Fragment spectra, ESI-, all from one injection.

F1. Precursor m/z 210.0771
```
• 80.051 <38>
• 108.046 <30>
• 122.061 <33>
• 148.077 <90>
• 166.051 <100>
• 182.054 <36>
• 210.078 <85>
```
Ion C10H12NO4-, likely [M-H]- of C10H13NO4; structure open. Estimated probability 0.98.
Peak assignments: 80.051 C5H6N- | 108.046 C6H6NO- | 122.061 C7H8NO- loss of C3H4O3 | 148.077 C9H10NO- loss of CH2O3 | 166.051 C8H8NO3- loss of C2H4O | 210.078 C10H12NO4- (precursor)

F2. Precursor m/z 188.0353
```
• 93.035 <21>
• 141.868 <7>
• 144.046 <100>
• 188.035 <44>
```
Ion C10H6NO3-, likely [M-H]- of C10H7NO3; structure open. Estimated probability 0.99.
Peak assignments: 144.046 C9H6NO- loss of CO2 | 188.035 C10H6NO3- (precursor)
Candidates for C10H7NO3 [M-H]-, with the chance of each: Kynurenic acid, O=C(O)c1cc(=O)c2ccccc2[nH]1, p=36% | 2-cyano-3-(3-hydroxyphenyl)-2-propenoic acid, N#CC(=Cc1cccc(O)c1)C(=O)O, p=4% | something else, p=60%

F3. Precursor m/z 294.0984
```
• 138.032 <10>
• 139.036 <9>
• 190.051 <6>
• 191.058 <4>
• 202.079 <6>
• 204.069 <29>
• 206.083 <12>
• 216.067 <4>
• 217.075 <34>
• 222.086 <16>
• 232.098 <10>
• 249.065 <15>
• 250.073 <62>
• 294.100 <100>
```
Ion C14H16NO6-, likely [M-H]- of C14H17NO6; structure open. Estimated probability 0.96.
Peak assignments: 138.032 C7H6O3-• | 190.051 C10H8NO3- | 206.083 C11H12NO3- loss of C3H4O3 | 216.067 C12H10NO3- loss of C2H6O3 | 217.075 C12H11NO3-• | 232.098 C13H14NO3- loss of CH2O3 | 249.065 C12H11NO5-• | 250.073 C12H12NO5- loss of C2H4O | 294.100 C14H16NO6- (precursor)
Candidates for C14H17NO6 [M-H]-, with the chance of each: COc1cc(C=CC(=O)NC(C(=O)O)C(C)O)ccc1O (in silico), p=7% | COC(=Cc1ccc(O)cc1)C(=O)NC(C(=O)O)C(C)O, p=3% | something else, p=90%

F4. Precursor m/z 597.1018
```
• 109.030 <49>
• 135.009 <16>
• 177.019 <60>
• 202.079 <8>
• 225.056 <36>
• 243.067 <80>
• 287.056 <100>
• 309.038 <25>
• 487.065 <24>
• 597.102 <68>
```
Ion formula C30H22NaO12-; adduct and structure open. This ion alone may not settle the call. Estimated probability 0.91.
Peak assignments: 109.030 C6H5O2- | 177.019 C9H5O4- | 225.056 C14H9O3- | 243.067 C14H11O4- | 287.056 C15H11O6- | 309.038 C15H10NaO6- | 487.065 C24H16NaO10- | 597.102 C30H22NaO12- (precursor)

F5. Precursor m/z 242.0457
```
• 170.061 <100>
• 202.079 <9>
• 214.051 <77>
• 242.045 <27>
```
Ion C13H8NO4-, likely [M-H]- of C13H9NO4; structure open. Estimated probability 0.91.
Peak assignments: 170.061 C11H8NO- loss of C2O3 | 214.051 C12H8NO3- loss of CO | 242.045 C13H8NO4- (precursor)

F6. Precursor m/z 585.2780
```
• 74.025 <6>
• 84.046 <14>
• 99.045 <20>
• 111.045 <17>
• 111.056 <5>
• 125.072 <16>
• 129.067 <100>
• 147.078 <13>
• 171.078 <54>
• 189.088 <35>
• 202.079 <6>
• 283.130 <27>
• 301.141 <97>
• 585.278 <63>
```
Ion formula C26H41N4O11-; adduct and structure open. Estimated probability 0.91.
Peak assignments: 74.025 C2H4NO2- | 84.046 C4H6NO- | 99.045 C5H7O2- | 111.045 C6H7O2- | 111.056 C5H7N2O- | 125.072 C6H9N2O- | 129.067 C5H9N2O2- | 147.078 C5H11N2O3- | 171.078 C7H11N2O3- | 189.088 C7H13N2O4- | 283.130 C13H19N2O5- | 301.141 C13H21N2O6- | 585.278 C26H41N4O11- (precursor)

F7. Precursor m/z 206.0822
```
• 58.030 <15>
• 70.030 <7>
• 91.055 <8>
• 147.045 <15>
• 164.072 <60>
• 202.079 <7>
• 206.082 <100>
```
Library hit: N-acetylphenylalanine; C11H13NO3; [M-H]-; CC(=O)NC(Cc1ccccc1)C(=O)O. (Carboxylic acids and derivatives). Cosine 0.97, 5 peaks.
Peak assignments: 58.030 C2H4NO- | 70.030 C3H4NO- | 91.055 C7H7- (piece *Cc1ccccc1) | 147.045 C9H7O2- (piece *C(Cc1ccccc1)C(=O)O) | 164.072 C9H10NO2- loss of C2H2O | 206.082 C11H12NO3- (precursor)

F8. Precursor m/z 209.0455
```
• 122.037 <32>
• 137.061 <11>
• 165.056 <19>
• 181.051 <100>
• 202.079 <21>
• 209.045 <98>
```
Ion C10H9O5-, likely [M-H]- of C10H10O5; structure open. Estimated probability 1.00.
Peak assignments: 122.037 C7H6O2-• | 137.061 C8H9O2- loss of C2O3 | 165.056 C9H9O3- loss of CO2 | 181.051 C9H9O4- loss of CO | 209.045 C10H9O5- (precursor)
Candidates for C10H10O5 [M-H]-, with the chance of each: Vanilpyruvic acid, COc1cc(CC(=O)C(=O)O)ccc1O, p=10% | something else, p=90%
